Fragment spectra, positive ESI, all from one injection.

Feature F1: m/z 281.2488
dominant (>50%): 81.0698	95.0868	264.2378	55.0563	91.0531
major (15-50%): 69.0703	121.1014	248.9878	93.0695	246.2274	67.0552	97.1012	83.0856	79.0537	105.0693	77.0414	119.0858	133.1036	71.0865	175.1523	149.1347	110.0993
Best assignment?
The ion is C18H33O2+. Retention 441 s.

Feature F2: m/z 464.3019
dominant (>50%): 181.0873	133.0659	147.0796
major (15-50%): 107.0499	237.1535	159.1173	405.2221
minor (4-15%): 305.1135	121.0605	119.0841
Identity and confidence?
The ion is C26H42NO6+. Retention 440 s.

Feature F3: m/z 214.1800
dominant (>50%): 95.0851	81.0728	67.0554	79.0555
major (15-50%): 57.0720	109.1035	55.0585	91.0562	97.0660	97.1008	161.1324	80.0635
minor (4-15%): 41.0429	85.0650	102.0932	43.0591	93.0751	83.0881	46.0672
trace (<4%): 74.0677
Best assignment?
The ion is C12H24NO2+. Retention 442 s.

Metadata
Source given for the study: unidentified soil organisms
MS platform: TripleTOF 5600
Sample: method: positive mode, TripleTOF 5600; material: soil
Study: Nitrogen deposition soil samples
Keywords: untargeted soil metabolomics
